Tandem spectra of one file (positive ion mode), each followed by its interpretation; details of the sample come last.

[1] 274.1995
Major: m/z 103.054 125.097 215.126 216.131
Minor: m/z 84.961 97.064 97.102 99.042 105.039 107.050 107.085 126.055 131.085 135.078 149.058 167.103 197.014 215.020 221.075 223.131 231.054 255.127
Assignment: Ion C14H28NO4+, likely [M]+ of C14H28NO4; structure open. RT 3.0 min.
Assigned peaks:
  m/z 97.064 C6H9O+
  m/z 97.102 C7H13+
  m/z 103.054 C8H7+
  m/z 107.050 C7H7O+
  m/z 107.085 C8H11+
  m/z 125.097 C8H13O+
  m/z 126.055 C6H8NO2+
  m/z 131.085 C10H11+
  m/z 149.058 C9H9O2+
  m/z 215.126 C11H19O4+
Structure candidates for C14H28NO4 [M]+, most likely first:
  0.20 2-(8-carboxyoctanoyloxy)ethyl-trimethylazanium, C[N+](C)(C)CCOC(=O)CCCCCCCC(=O)O (in silico)
  0.80 something else

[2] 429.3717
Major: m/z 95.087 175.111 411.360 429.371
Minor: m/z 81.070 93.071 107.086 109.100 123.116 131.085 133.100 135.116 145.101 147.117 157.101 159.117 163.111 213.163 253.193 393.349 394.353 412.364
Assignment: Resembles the [M+H]+ spectrum of 7-Oxocholesterol (CC(C)CCCC(C)C1CCC2C3C(=O)C=C4CC(O)CCC4(C)C3CCC12C, m/z 401.3414); the precursor differs by +C2H4. (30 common, 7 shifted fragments) Ion C29H49O2+, neutral C29H48O2. Treat the relationship as a lead only. RT 9.4 min.
Assigned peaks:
  m/z 81.070 C6H9+
  m/z 93.071 C7H9+
  m/z 95.087 C7H11+
  m/z 107.086 C8H11+
  m/z 109.100 C8H13+
  m/z 123.116 C9H15+
  m/z 131.085 C10H11+
  m/z 133.100 C10H13+
  m/z 135.116 C10H15+
  m/z 145.101 C11H13+
  m/z 147.117 C11H15+
  m/z 157.101 C12H13+
  m/z 159.117 C12H15+
  m/z 163.111 C11H15O+
  m/z 175.111 C12H15O+
  m/z 213.163 C16H21+
  m/z 393.349 C29H45+
  m/z 411.360 C29H47O+
  m/z 429.371 C29H49O2+ (precursor)

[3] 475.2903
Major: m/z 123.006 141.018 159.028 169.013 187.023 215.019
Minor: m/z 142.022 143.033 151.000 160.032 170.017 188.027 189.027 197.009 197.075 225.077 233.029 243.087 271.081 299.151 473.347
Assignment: Ion C24H43O9+, likely [M+H]+ of C24H42O9; structure open. Class: Carboxylic acids and derivatives. RT 7.7 min.
Assigned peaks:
  m/z 141.018 C6H5O4+
  m/z 143.033 C6H7O4+
  m/z 159.028 C6H7O5+
  m/z 169.013 C7H5O5+
  m/z 187.023 C7H7O6+
  m/z 197.009 C8H5O6+
  m/z 215.019 C8H7O7+
  m/z 225.077 C11H13O5+
  m/z 243.087 C11H15O6+
Structure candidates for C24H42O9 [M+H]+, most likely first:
  0.12 CCCCOC(=O)CC(C(=O)OCCCC)C(C(=O)OCCCC)C(O)C(=O)OCCCC (in silico)
  0.88 something else

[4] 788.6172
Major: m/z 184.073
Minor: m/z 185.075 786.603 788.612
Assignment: [M+H]+ of PC 36:1, C44H86NO8P (rule-based lipid annotation). RT 9.1 min.
Assigned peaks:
  m/z 184.073 C5H15NO4P+
  m/z 788.612 C44H87NO8P+ (precursor)

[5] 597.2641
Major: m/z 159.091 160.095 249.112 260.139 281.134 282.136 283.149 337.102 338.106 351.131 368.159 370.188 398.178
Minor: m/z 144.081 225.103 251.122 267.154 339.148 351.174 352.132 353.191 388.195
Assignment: Ion C29H37N6O8+, likely [M+H]+ of C29H36N6O8; structure open. Class: Polypeptides. RT 3.2 min.
Assigned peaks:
  m/z 144.081 C10H10N+
  m/z 159.091 C10H11N2+
  m/z 225.103 C14H13N2O+
  m/z 251.122 C9H19N2O6+
  m/z 260.139 C14H18N3O2+
  m/z 352.132 C19H18N3O4+
Structure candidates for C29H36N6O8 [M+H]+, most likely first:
  0.12 CC(N)C(=O)NCC(=O)NC(C(=O)NC(Cc1c[nH]c2ccccc12)C(=O)NC(Cc1ccc(O)cc1)C(=O)O)C(C)O (in silico)
  0.88 something else

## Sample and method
Sample origin: Homo sapiens
MS platform: maXis
Preparation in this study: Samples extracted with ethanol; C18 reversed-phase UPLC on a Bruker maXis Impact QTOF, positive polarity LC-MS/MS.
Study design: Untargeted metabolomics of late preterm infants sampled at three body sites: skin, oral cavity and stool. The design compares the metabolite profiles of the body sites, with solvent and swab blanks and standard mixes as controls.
Material: oral cavity swab
Method: C18 RP-UPLC maXis Impact positive mode
Clinical group: healthy late preterm infant
Accession: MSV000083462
